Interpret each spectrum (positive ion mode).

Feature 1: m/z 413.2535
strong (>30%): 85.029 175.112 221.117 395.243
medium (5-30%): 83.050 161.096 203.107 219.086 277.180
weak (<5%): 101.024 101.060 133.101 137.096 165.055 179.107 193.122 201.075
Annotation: Tentative composition C22H37O7+. Observed at 8.7 min.
Fragment ions: 83.050 = C5H7O+; 85.029 = C4H5O2+; 161.096 = C11H13O+; 175.112 = C12H15O+; 203.107 = C13H15O2+; 219.086 = C9H15O6+ (loss of C13H22O); 221.117 = C13H17O3+ (loss of C9H20O4); 277.180 = C17H25O3+ (loss of C5H12O4); 395.243 = C22H35O6+ (loss of H2O)

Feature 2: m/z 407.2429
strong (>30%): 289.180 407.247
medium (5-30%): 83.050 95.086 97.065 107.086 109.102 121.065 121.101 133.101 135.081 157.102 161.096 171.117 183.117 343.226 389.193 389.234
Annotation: C23H35O6+; most likely C23H34O6 as [M+H]+. No structure assigned. Observed at 9.0 min.
Fragment ions: 83.050 = C5H7O+; 95.086 = C7H11+; 97.065 = C6H9O+; 107.086 = C8H11+; 109.102 = C8H13+; 121.065 = C8H9O+; 121.101 = C9H13+; 135.081 = C9H11O+; 157.102 = C12H13+; 161.096 = C11H13O+; 171.117 = C13H15+; 183.117 = C14H15+; 289.180 = C18H25O3+ (loss of C5H10O3); 389.234 = C23H33O5+ (loss of H2O); 407.247 = C23H35O6+ (precursor)
Possible structures for C23H34O6 [M+H]+ (probability): 6% Strophanthidol, CC12CCC3C(CCC4(O)CC(O)CCC34CO)C1(O)CCC2C1=CC(=O)OC1; 4% CC12CC(O)C(O)CC1(O)CCC1C2CCC2(C)C(C3=CC(=O)OC3)CCC12O; 90% something else

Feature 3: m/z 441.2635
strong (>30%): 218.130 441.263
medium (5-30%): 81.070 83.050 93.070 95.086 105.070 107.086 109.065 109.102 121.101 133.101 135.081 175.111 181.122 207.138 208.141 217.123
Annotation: The ion is C27H37O5+. Observed at 10.5 min.
Fragment ions: 81.070 = C6H9+; 83.050 = C5H7O+; 93.070 = C7H9+; 95.086 = C7H11+; 105.070 = C8H9+; 107.086 = C8H11+; 109.065 = C7H9O+; 109.102 = C8H13+; 121.101 = C9H13+; 135.081 = C9H11O+; 175.111 = C12H15O+; 181.122 = C11H17O2+; 207.138 = C13H19O2+; 217.123 = C14H17O2+; 218.130 = C14H18O2+•; 441.263 = C27H37O5+ (precursor)

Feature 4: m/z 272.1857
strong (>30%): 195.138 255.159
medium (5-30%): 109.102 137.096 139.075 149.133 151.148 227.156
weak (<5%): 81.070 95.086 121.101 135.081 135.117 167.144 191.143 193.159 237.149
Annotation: The ion is C14H26NO4+. Observed at 8.4 min.
Fragment ions: 109.102 = C8H13+ (loss of C6H13NO4); 137.096 = C9H13O+ (loss of C5H13NO3); 139.075 = C8H11O2+ (loss of C6H15NO2); 149.133 = C11H17+ (loss of C3H9NO4); 151.148 = C11H19+ (loss of C3H7NO4); 195.138 = C12H19O2+ (loss of C2H7NO2); 255.159 = C14H23O4+ (loss of NH3)

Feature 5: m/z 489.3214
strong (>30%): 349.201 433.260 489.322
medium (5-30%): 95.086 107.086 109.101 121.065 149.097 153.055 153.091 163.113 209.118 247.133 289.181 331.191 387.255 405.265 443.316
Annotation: The ion is C29H45O6+. Observed at 10.8 min.
Fragment ions: 95.086 = C7H11+; 107.086 = C8H11+; 109.101 = C8H13+; 121.065 = C8H9O+; 149.097 = C10H13O+; 153.055 = C8H9O3+; 153.091 = C9H13O2+; 163.113 = C11H15O+; 209.118 = C12H17O3+; 247.133 = C15H19O3+; 289.181 = C18H25O3+; 331.191 = C20H27O4+ (loss of C9H18O2); 349.201 = C20H29O5+ (loss of C9H16O); 387.255 = C24H35O4+ (loss of C5H10O2); 405.265 = C24H37O5+ (loss of C5H8O); 433.260 = C25H37O6+ (loss of C4H8); 443.316 = C28H43O4+ (loss of CH2O2); 489.322 = C29H45O6+ (precursor)

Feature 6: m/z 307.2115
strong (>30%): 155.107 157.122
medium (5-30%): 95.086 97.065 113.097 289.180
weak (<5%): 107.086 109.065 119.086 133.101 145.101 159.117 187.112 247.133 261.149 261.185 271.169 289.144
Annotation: C15H31O6+; most likely C15H30O6 as [M+H]+. No structure assigned. Class: Fatty Acyls. Observed at 8.2 min.
Fragment ions: 95.086 = C7H11+; 97.065 = C6H9O+; 109.065 = C7H9O+ (loss of C8H22O5); 113.097 = C7H13O+ (loss of C8H18O5); 155.107 = C9H15O2+ (loss of C6H16O4); 157.122 = C9H17O2+ (loss of C6H14O4); 159.117 = C12H15+ (loss of C3H16O6)
Possible structures for C15H30O6 [M+H]+ (probability): 44% 2-[2-[2-(2-hydroxyethoxy)ethoxy]ethoxy]ethyl heptanoate, CCCCCCC(=O)OCCOCCOCCOCCO; 56% something else

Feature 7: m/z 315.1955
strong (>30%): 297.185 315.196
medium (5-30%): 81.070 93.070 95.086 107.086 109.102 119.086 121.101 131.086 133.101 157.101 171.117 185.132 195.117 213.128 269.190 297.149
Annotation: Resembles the [M+H-H2O]+ spectrum of 7-hydroxy-10-(hydroxymethyl)-4,8,11,15-tetramethylbicyclo[11.2.0]pentadeca-4,8,14-trien-6-one (CC1=CC(=O)C(O)C(C)=CC(CO)C(C)CC2C=C(C)C2CC1, m/z 301.2162); the precursor differs by +O -H2. Ion formula C20H27O3+. The formula is firmer than the structure. Observed at 9.7 min.
Fragment ions: 81.070 = C6H9+; 93.070 = C7H9+; 95.086 = C7H11+; 107.086 = C8H11+; 109.102 = C8H13+; 119.086 = C9H11+ (loss of C11H16O3); 121.101 = C9H13+ (loss of C11H14O3); 131.086 = C10H11+ (loss of C10H16O3); 157.101 = C12H13+ (loss of C8H14O3); 171.117 = C13H15+ (loss of C7H12O3); 185.132 = C14H17+ (loss of C6H10O3); 195.117 = C15H15+ (loss of C5H12O3); 213.128 = C15H17O+ (loss of C5H10O2); 269.190 = C19H25O+ (loss of CH2O2); 297.185 = C20H25O2+ (loss of H2O); 315.196 = C20H27O3+ (precursor)

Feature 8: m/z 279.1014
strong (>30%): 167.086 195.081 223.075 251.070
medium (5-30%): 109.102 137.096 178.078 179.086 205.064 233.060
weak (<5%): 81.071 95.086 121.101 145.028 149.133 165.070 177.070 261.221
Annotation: C18H15O3+; most likely C18H14O3 as [M+H]+. No structure assigned. Observed at 10.2 min.
Fragment ions: 167.086 = C13H11+ (loss of C5H4O3); 177.070 = C14H9+ (loss of C4H6O3); 179.086 = C14H11+ (loss of C4H4O3); 195.081 = C14H11O+ (loss of C4H4O2); 223.075 = C15H11O2+ (loss of C3H4O); 233.060 = C16H9O2+ (loss of C2H6O); 251.070 = C16H11O3+ (loss of C2H4)
Possible structures for C18H14O3 [M+H]+ (probability): 34% 2-ethoxy-3-phenylnaphthalene-1,4-dione, CCOC1=C(c2ccccc2)C(=O)c2ccccc2C1=O; 12% 2-ethoxy-6-phenylnaphthalene-1,4-dione, CCOC1=CC(=O)c2cc(-c3ccccc3)ccc2C1=O; 5% 2-(4-ethoxyphenyl)naphthalene-1,4-dione, CCOc1ccc(C2=CC(=O)c3ccccc3C2=O)cc1; 3% 2-ethoxy-5-phenylnaphthalene-1,4-dione, CCOC1=CC(=O)c2c(cccc2-c2ccccc2)C1=O; 46% something else

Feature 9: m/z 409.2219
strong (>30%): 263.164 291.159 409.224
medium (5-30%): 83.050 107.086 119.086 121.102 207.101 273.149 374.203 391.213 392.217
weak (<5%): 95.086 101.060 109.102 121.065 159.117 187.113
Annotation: C22H33O7+; most likely C22H32O7 as [M+H]+. No structure assigned. Observed at 8.3 min.
Fragment ions: 83.050 = C5H7O+; 101.060 = C5H9O2+; 107.086 = C8H11+; 109.102 = C8H13+; 119.086 = C9H11+; 121.065 = C8H9O+; 121.102 = C9H13+; 159.117 = C12H15+; 187.113 = C13H15O+; 207.101 = C12H15O3+; 263.164 = C16H23O3+ (loss of C6H10O4); 273.149 = C17H21O3+ (loss of C5H12O4); 291.159 = C17H23O4+ (loss of C5H10O3); 391.213 = C22H31O6+ (loss of H2O); 409.224 = C22H33O7+ (precursor)

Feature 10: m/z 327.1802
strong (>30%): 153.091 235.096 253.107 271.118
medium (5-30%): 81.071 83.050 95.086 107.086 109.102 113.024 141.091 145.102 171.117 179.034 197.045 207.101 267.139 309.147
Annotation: C17H27O6+; most likely C17H26O6 as [M+H]+. No structure assigned. Observed at 8.4 min.
Fragment ions: 81.071 = C6H9+; 83.050 = C5H7O+; 95.086 = C7H11+; 107.086 = C8H11+; 109.102 = C8H13+; 113.024 = C5H5O3+; 141.091 = C8H13O2+ (loss of C9H14O4); 153.091 = C9H13O2+ (loss of C8H14O4); 171.117 = C13H15+ (loss of C4H12O6); 179.034 = C9H7O4+ (loss of C8H20O2); 197.045 = C9H9O5+ (loss of C8H18O); 207.101 = C12H15O3+ (loss of C5H12O3); 253.107 = C13H17O5+ (loss of C4H10O); 271.118 = C13H19O6+ (loss of C4H8)

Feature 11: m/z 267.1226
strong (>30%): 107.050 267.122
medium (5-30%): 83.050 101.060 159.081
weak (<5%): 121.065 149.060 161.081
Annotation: The ion is C14H19O5+. Observed at 9.3 min.
Fragment ions: 83.050 = C5H7O+ (loss of C9H12O4); 101.060 = C5H9O2+ (loss of C9H10O3); 107.050 = C7H7O+ (loss of C7H12O4); 159.081 = C11H11O+ (loss of C3H8O4); 267.122 = C14H19O5+ (precursor)

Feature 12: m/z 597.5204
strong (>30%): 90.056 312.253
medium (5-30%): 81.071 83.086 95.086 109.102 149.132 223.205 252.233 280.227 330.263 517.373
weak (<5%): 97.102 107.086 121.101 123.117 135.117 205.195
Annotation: The ion is C35H69N2O5+. Class: Carboxylic acids and derivatives. Observed at 11.6 min.
Fragment ions: 81.071 = C6H9+; 83.086 = C6H11+; 90.056 = C3H8NO2+; 95.086 = C7H11+; 107.086 = C8H11+; 109.102 = C8H13+; 121.101 = C9H13+; 123.117 = C9H15+; 135.117 = C10H15+; 149.132 = C11H17+; 205.195 = C15H25+; 223.205 = C15H27O+; 252.233 = C16H30NO+; 280.227 = C17H30NO2+; 312.253 = C18H34NO3+

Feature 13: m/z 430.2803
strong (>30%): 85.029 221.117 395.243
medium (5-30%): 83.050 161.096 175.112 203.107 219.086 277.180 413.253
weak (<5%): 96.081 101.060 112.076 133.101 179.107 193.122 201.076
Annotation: The ion is C22H40NO7+. Observed at 8.7 min.
Fragment ions: 83.050 = C5H7O+; 85.029 = C4H5O2+; 161.096 = C11H13O+; 175.112 = C12H15O+; 203.107 = C13H15O2+; 219.086 = C9H15O6+; 221.117 = C13H17O3+; 395.243 = C22H35O6+ (loss of H2O + NH3); 413.253 = C22H37O7+ (loss of NH3)

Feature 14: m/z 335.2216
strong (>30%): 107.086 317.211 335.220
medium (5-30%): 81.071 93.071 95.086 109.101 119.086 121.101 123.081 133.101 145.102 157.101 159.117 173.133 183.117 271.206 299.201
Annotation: Level 3: related to the [M+H-2H2O]+ ion of a known compound, CC1CCC2(CO)C(C(=O)O)=CCCC2C1(C)CCC(CO)CCO, with +O (+15.9949 Da). That gives C20H31O4+. The formula is firmer than the structure. Observed at 9.8 min.
Fragment ions: 81.071 = C6H9+; 93.071 = C7H9+; 95.086 = C7H11+; 107.086 = C8H11+; 109.101 = C8H13+; 119.086 = C9H11+; 121.101 = C9H13+; 123.081 = C8H11O+; 157.101 = C12H13+ (loss of C8H18O4); 159.117 = C12H15+ (loss of C8H16O4); 173.133 = C13H17+ (loss of C7H14O4); 271.206 = C19H27O+ (loss of CH2O2 + H2O); 299.201 = C20H27O2+ (loss of 2 H2O); 317.211 = C20H29O3+ (loss of H2O); 335.220 = C20H31O4+ (precursor)

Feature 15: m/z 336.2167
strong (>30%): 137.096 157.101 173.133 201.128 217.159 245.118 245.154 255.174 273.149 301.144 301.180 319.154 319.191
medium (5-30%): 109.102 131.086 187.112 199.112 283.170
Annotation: The ion is C19H30NO4+. Observed at 7.8 min.
Fragment ions: 109.102 = C8H13+; 131.086 = C10H11+; 137.096 = C9H13O+ (loss of C10H17NO3); 157.101 = C12H13+ (loss of C7H17NO4); 173.133 = C13H17+ (loss of C6H13NO4); 187.112 = C13H15O+ (loss of C6H15NO3); 201.128 = C14H17O+ (loss of C5H13NO3); 217.159 = C15H21O+ (loss of C4H9NO3); 245.154 = C16H21O2+ (loss of C3H9NO2); 255.174 = C18H23O+ (loss of CH7NO3); 273.149 = C17H21O3+ (loss of C2H9NO); 283.170 = C19H23O2+ (loss of 2 H2O + NH3); 301.180 = C19H25O3+ (loss of H2O + NH3); 319.191 = C19H27O4+ (loss of NH3)

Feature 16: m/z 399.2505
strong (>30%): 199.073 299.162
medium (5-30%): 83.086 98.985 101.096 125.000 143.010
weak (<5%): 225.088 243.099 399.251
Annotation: The ion is C18H40O7P+. Class: Organic phosphoric acids and derivatives. Observed at 10.4 min.
Fragment ions: 83.086 = C6H11+; 98.985 = H4O4P+; 101.096 = C6H13O+; 125.000 = C2H6O4P+; 143.010 = C2H8O5P+; 199.073 = C6H16O5P+; 399.251 = C18H40O7P+ (precursor)

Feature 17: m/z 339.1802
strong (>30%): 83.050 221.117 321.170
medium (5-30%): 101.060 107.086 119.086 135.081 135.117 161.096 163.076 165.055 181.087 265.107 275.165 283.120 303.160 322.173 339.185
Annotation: C18H27O6+; most likely C18H26O6 as [M+H]+. No structure assigned. Observed at 8.1 min.
Fragment ions: 83.050 = C5H7O+; 101.060 = C5H9O2+; 107.086 = C8H11+; 119.086 = C9H11+; 135.081 = C9H11O+; 135.117 = C10H15+; 161.096 = C11H13O+ (loss of C7H14O5); 163.076 = C10H11O2+ (loss of C8H16O4); 165.055 = C9H9O3+ (loss of C9H18O3); 181.087 = C10H13O3+ (loss of C8H14O3); 221.117 = C13H17O3+ (loss of C5H10O3); 275.165 = C17H23O3+ (loss of CH2O2 + H2O); 303.160 = C18H23O4+ (loss of 2 H2O); 321.170 = C18H25O5+ (loss of H2O); 339.185 = C18H27O6+ (precursor)

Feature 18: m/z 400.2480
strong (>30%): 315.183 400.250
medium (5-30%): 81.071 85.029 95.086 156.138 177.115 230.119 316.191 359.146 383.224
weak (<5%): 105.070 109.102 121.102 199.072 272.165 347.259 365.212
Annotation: Tentative composition C24H34NO4+. Observed at 10.3 min.
Fragment ions: 81.071 = C6H9+; 85.029 = C4H5O2+; 95.086 = C7H11+; 105.070 = C8H9+; 109.102 = C8H13+; 121.102 = C9H13+; 156.138 = C9H18NO+; 230.119 = C14H16NO2+ (loss of C10H18O2); 272.165 = C17H22NO2+ (loss of C7H12O2); 315.183 = C19H25NO3+•; 316.191 = C19H26NO3+ (loss of C5H8O); 365.212 = C24H29O3+ (loss of H2O + NH3); 383.224 = C24H31O4+ (loss of NH3); 400.250 = C24H34NO4+ (precursor)

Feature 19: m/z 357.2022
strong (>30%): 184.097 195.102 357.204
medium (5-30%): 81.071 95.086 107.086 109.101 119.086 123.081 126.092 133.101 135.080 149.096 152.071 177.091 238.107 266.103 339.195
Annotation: Tentative composition C17H29N2O6+. Observed at 9.8 min.
Fragment ions: 81.071 = C6H9+; 95.086 = C7H11+; 107.086 = C8H11+; 109.101 = C8H13+; 119.086 = C9H11+; 123.081 = C8H11O+; 126.092 = C7H12NO+; 135.080 = C9H11O+; 149.096 = C10H13O+; 152.071 = C8H10NO2+; 177.091 = C11H13O2+ (loss of C6H16N2O4); 184.097 = C9H14NO3+ (loss of C8H15NO3); 195.102 = C11H15O3+ (loss of C6H14N2O3); 238.107 = C12H16NO4+ (loss of C5H13NO2); 357.204 = C17H29N2O6+ (precursor)

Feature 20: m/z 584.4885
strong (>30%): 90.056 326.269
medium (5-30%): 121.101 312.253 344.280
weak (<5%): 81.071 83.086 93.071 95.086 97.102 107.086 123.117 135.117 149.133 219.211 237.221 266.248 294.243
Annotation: Tentative composition C34H66NO6+. Class: Carboxylic acids and derivatives. Observed at 11.5 min.
Fragment ions: 90.056 = C3H8NO2+; 97.102 = C7H13+; 121.101 = C9H13+; 135.117 = C10H15+; 237.221 = C16H29O+; 266.248 = C17H32NO+; 312.253 = C18H34NO3+; 326.269 = C19H36NO3+; 344.280 = C19H38NO4+

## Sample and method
Source given for the study: environmental samples
Mass spectrometer: Q Exactive
Preparation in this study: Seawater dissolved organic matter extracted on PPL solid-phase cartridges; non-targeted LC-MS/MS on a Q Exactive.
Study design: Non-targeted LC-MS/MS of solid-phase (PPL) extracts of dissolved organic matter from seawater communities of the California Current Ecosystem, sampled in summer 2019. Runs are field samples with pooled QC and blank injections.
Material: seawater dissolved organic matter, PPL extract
Extract: PPL solid-phase extraction
Setting: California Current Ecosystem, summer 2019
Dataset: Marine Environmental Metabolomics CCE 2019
